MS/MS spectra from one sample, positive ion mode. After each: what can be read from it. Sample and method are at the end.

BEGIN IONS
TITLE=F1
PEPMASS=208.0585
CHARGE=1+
162.053 100 C9H8NO2+
144.043 39 C9H6NO+
116.048 13 C8H6N+
134.060 11 C8H8NO+
163.056 9
END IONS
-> Ion C10H10NO4+, likely [M+H]+ of C10H9NO4; structure open. Likely class: Indoles and derivatives. RT 1.4 min.
Chance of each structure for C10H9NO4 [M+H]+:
  2-(7-hydroxy-2-oxo-1,3-dihydroindol-3-yl)acetic acid, O=C(O)CC1C(=O)Nc2c(O)cccc21, p=0.14
  2-(6-hydroxy-2-oxo-1,3-dihydroindol-3-yl)acetic acid, O=C(O)CC1C(=O)Nc2cc(O)ccc21, p=0.05
  2-(5-hydroxy-2-oxo-1,3-dihydroindol-3-yl)acetic acid, O=C(O)CC1C(=O)Nc2ccc(O)cc21 (in silico), p=0.03
  none of these, p=0.78

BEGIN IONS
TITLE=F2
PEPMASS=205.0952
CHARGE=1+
118.064 100 C8H8N+ (*c1c[nH]c2ccccc12)
146.058 96 C9H8NO+
143.071 48 C10H9N+•
144.078 48
132.080 21 C9H10N+ (*Cc1c[nH]c2ccccc12)
115.053 19 C9H7+
142.064 19 C10H8N+
170.057 19 C11H8NO+
130.064 15 C9H8N+ indolylmethyl (quinolinium)
117.056 15 C8H7N+•
159.088 13
188.069 12 C11H10NO2+
119.066 9
116.055 8
155.061 5
103.051 5
133.075 4
END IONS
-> [M+H]+ of Tryptophan (C11H12N2O2); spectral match. NC(Cc1c[nH]c2ccccc12)C(=O)O. Belongs to Organoheterocyclic compounds > Indoles and derivatives. RT 0.9 min.

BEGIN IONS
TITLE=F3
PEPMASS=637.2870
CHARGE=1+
452.217 100 C30H30NO3+
311.138 59
453.221 28
478.196 26 C31H28NO4+
166.084 23 C9H12NO2+
337.117 22
619.276 22
312.142 20
339.133 20
313.152 16 C18H21N2O3+
164.069 15 C9H10NO2+
479.200 12
338.122 11 C19H18N2O4+•
307.164 11
287.136 10 C16H19N2O3+
620.278 8
454.223 7
385.138 7
END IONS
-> Ion C33H41N4O9+, likely [M+H]+ of C33H40N4O9; structure open. RT 3.4 min.
Chance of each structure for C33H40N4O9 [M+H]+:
  CC1=C(CCC(=O)O)C(=Cc2[nH]c(CC3NC(=O)C(C(O)CO)=C3C)c(C)c2CCC(=O)O)N=C1C=C1NC(=O)C(C)=C1CCO (in silico), p=0.06
  Cc1c(C=O)[nH]c(Cc2[nH]c3c(c2C)C(=O)C(C(=O)O)C3c2[nH]c(CC3NC(=O)C(CO)C3C)c(C)c2CCC(=O)O)c1CCO (in silico), p=0.04
  none of these, p=0.90

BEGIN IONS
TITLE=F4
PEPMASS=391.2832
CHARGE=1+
355.262 100 C24H35O2+
337.251 65 C24H33O+
159.115 62 C12H15+
147.115 36 C11H15+
173.131 34 C13H17+
161.130 32 C12H17+
135.115 29 C10H15+
145.099 28 C11H13+
133.099 26 C10H13+
213.162 25 C16H21+
199.146 24 C15H19+
356.266 24
121.099 22 C9H13+
119.084 22 C9H11+
177.125 21 C12H17O+
107.083 19 C8H11+
149.130 18 C11H17+
157.100 16 C12H13+
END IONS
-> Ion C24H39O4+, likely [M+H]+ of C24H38O4; structure open. Likely class: Steroids and steroid derivatives. RT 4.8 min.
Chance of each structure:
  CC(CCC(=O)O)C1CCC2C3CC(=O)C4CC(O)CCC4(C)C3CCC12C as [M+H]+, p=0.16
  3beta,7beta-Dihydroxychol-5-en-24-oic Acid, CC(CCC(=O)O)C1CCC2C3C(O)C=C4CC(O)CCC4(C)C3CCC12C as [M+H]+, p=0.06
  Muricholic acid, CC(CCC(=O)O)C1CCC2C3C(O)C(O)C4CC(O)CCC4(C)C3CCC12C as [M+H-H2O]+, p=0.04
  12alpha-hydroxy-3-oxo-5beta-cholan-24-oate, CC(CCC(=O)O)C1CCC2C3CCC4CC(=O)CCC4(C)C3CC(O)C12C as [M+H]+, p=0.04
  none of these, p=0.70

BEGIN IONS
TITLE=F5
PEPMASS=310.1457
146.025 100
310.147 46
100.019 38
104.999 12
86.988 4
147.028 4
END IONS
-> Unassigned. RT 2.3 min.

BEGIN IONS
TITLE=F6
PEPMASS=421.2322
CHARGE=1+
421.231 100 C18H39NaO7P+ precursor
321.142 59 C12H27NaO6P+
146.980 40 C2H5NaO4P+
221.053 24 C6H15NaO5P+
322.142 11
337.205 8
203.041 8 C6H13NaO4P+
355.210 5
338.211 4
319.197 3 C14H33NaO4P+
419.186 3
321.245 3
141.087 3 C6H14NaO2+
END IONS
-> Ion C18H39NaO7P+, likely [M+Na]+ of C18H39O7P; structure open. Likely class: Organic phosphoric acids and derivatives. RT 6.6 min.
Chance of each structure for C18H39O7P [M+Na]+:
  Tri(butoxyethyl)phosphate, CCCCOCCOP(=O)(OCCOCCCC)OCCOCCCC, p=0.17
  none of these, p=0.83

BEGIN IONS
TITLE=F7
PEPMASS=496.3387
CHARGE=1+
184.071 100 C5H15NO4P+
104.106 27 C5H14NO+
496.341 13
185.075 8
86.096 7 C5H12N+
478.325 7 C24H49NO6P+
313.273 6
END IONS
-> Lipid: LPC 16:0 (C24H50NO7P, [M+H]+). Branching and the place of the chain on the backbone are not determined. RT 6.5 min.

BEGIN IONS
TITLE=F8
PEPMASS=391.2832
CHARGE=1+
355.262 100 C24H35O2+
159.115 77 C12H15+
133.099 29 C10H13+
356.265 26
161.130 23 C12H17+
337.250 23 C24H33O+
135.115 21 C10H15+
147.115 21 C11H15+
145.099 21 C11H13+
173.130 20 C13H17+
199.147 20 C15H19+
105.068 19 C8H9+
373.272 17 C24H37O3+
213.162 16 C16H21+
131.083 15 C10H11+
195.136 12 C12H19O2+
95.084 12 C7H11+
119.084 12 C9H11+
END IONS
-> Ion formula C24H39O4+; adduct and structure open. Likely class: Steroids and steroid derivatives. RT 4.9 min.

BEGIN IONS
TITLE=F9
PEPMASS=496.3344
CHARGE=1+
184.072 100 C5H15NO4P+
496.341 11
185.074 8
124.999 6 C2H6O4P+
86.093 6
END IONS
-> Ion formula C24H51NO7P+; adduct and structure open. Likely class: Glycerophospholipids. RT 6.4 min.

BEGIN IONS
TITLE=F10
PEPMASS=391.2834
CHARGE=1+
355.261 100 C24H35O2+
159.115 64 C12H15+
373.272 41 C24H37O3+
161.132 36 C12H17+
147.115 35 C11H15+
327.266 32 C23H35O+
199.148 31
133.100 29 C10H13+
337.252 29
145.099 29 C11H13+
309.256 27 C23H33+
119.084 25 C9H11+
105.067 23
215.176 23 C16H23+
356.265 23
213.161 22 C16H21+
173.130 20 C13H17+
121.099 20 C9H13+
END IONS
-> Ion formula C24H39O4+; adduct and structure open. Likely class: Steroids and steroid derivatives. RT 5.4 min.

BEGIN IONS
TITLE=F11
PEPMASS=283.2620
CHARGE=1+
135.115 100 C10H15+
107.083 85 C8H11+
93.068 84 C7H9+
121.099 78 C9H13+
149.131 62 C11H17+
83.084 59 C6H11+
95.084 57 C7H11+
97.100 54 C7H13+
97.063 49 C6H9O+
81.069 48 C6H9+
109.100 40 C8H13+
69.068 38 C5H9+
163.146 37
79.053 30 C6H7+
111.079 29 C7H11O+
139.111 27 C9H15O+
125.094 24 C8H13O+
177.162 22
END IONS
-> Ion C18H35O2+, likely [M+H]+ of C18H34O2; structure open. Likely class: Fatty Acyls. RT 7.0 min.

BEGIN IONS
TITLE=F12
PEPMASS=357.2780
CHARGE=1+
341.245 100 C23H33O2+
323.235 84 C23H31O+
145.099 63 C11H13+
309.256 46 C23H33+
173.131 46 C13H17+
199.146 41 C15H19+
119.084 38 C9H11+
159.115 38 C12H15+
147.115 35 C11H15+
213.162 34 C16H21+
107.083 34
171.115 33 C13H15+
161.130 29 C12H17+
271.203 27 C19H27O+
185.131 25 C14H17+
149.130 24 C11H17+
233.150 24 C15H21O2+
133.099 22
END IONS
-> Best ion formula, uncertain: C24H37O2+. RT 5.6 min.
Chance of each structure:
  CC(C=CC(=O)O)C1CCC2C3CCC4CC=CCC4(C)C3CCC12C as [M+H]+, p=0.09
  CC(CCC=O)C1CCC2C3CCC4CC(O)CCC4(C)C3CC(=O)C12C as [M+H-H2O]+, p=0.05
  CC(C=CC=O)C1CCC2C3CCC4CCCCC4(C=O)C3CCC12C as [M+H]+, p=0.03
  none of these, p=0.83

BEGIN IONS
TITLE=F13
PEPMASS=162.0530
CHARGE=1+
116.048 100 C8H6N+
144.042 87 C9H6NO+
162.053 56 C9H8NO2+ precursor
89.037 24 C7H5+
145.047 8
117.049 8
END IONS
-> Ion C9H8NO2+, likely [M+H]+ of C9H7NO2; structure open. RT 2.5 min.
Chance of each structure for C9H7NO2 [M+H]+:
  2,4-Quinolinediol, Oc1cc(O)c2ccccc2n1, p=0.21
  2,8-Quinolinediol, O=c1ccc2cccc(O)c2[nH]1, p=0.06
  quinoline-2,6-diol, Oc1ccc2nc(O)ccc2c1, p=0.04
  7-hydroxy-1H-quinolin-2-one, O=c1ccc2ccc(O)cc2[nH]1, p=0.04
  none of these, p=0.65

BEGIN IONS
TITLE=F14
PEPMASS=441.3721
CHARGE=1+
163.146 100 C12H19+
95.084 85 C7H11+
203.178 84 C15H23+
161.131 76 C12H17+
229.193 74 C17H25+
135.115 69 C10H15+
121.099 68 C9H13+
175.146 67 C13H19+
133.099 63 C10H13+
215.178 59 C16H23+
149.131 59 C11H17+
107.084 59 C8H11+
147.115 57 C11H15+
109.099 55 C8H13+
189.162 52 C14H21+
119.084 48 C9H11+
201.162 48 C15H21+
177.162 43 C13H21+
END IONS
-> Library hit: Soyaspongenol C; C30H48O2; [M+H]+; CC1(C)C=CC2(C)CCC3(C)C(=CCC4C5(C)CCC(O)C(C)(CO)C5CCC43C)C2C1. Belongs to Lipids and lipid-like molecules > Prenol lipids. RT 7.3 min.

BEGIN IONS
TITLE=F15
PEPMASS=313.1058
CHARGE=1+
267.100 100 C17H15O3+
107.048 95 C7H7O+
225.089 76 C15H13O2+
277.084 68 C18H13O3+
221.094 61 C16H13O+
249.090 61
295.094 41 C18H15O4+
253.081 33
207.076 28
210.067 21
173.057 21 C11H9O2+
231.078 20 C17H11O+
271.094 18 C16H15O4+
250.095 14
179.079 13
211.071 11
268.103 11
203.083 11 C16H11+
END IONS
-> Ion C18H17O5+, likely [M+H]+ of C18H16O5; structure open. RT 3.7 min.

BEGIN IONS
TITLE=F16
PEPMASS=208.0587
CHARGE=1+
162.053 100 C9H8NO2+
144.042 36 C9H6NO+
116.048 15 C8H6N+
134.058 13 C8H8NO+
163.056 7
END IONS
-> Ion C10H10NO4+, likely [M+H]+ of C10H9NO4; structure open. Likely class: Indoles and derivatives. RT 1.4 min.
Chance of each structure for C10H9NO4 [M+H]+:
  2-(7-hydroxy-2-oxo-1,3-dihydroindol-3-yl)acetic acid, O=C(O)CC1C(=O)Nc2c(O)cccc21, p=0.14
  2-(6-hydroxy-2-oxo-1,3-dihydroindol-3-yl)acetic acid, O=C(O)CC1C(=O)Nc2cc(O)ccc21, p=0.05
  2-(5-hydroxy-2-oxo-1,3-dihydroindol-3-yl)acetic acid, O=C(O)CC1C(=O)Nc2ccc(O)cc21 (in silico), p=0.03
  none of these, p=0.78

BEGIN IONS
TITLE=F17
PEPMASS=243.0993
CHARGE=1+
133.062 100 C9H9O+
105.068 53 C8H9+
123.044 41 C7H7O2+
107.047 40 C7H7O+ hydroxybenzyl
103.053 9 C8H7+
131.048 8 C9H7O+
91.052 6 C7H7+ benzyl/tropylium
134.067 5
137.060 5
149.055 5
132.055 5
77.037 4
END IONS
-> Equol, C15H14O3, [M+H]+, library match (level 2). SMILES c1(O)ccc(C2COc3cc(O)ccc3C2)cc1. Compound class: Phenylpropanoids and polyketides > Isoflavonoids. RT 4.3 min.

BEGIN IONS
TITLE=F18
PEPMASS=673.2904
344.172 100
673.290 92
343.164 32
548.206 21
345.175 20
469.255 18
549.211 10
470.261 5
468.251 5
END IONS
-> No annotation. RT 3.7 min.

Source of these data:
Organism: Mus musculus
Instrument: maXis
This injection: method: C18 reverse phase, positive ESI, Bruker maXis Impact; extract: 50% methanol; time: day 10; health: healthy; treatment: Salmonella infection; material: feces; sex: female
Dataset: SEED - Mouse Fecal Samples
Tags: mouse, fecal, CMI, SEED
Repository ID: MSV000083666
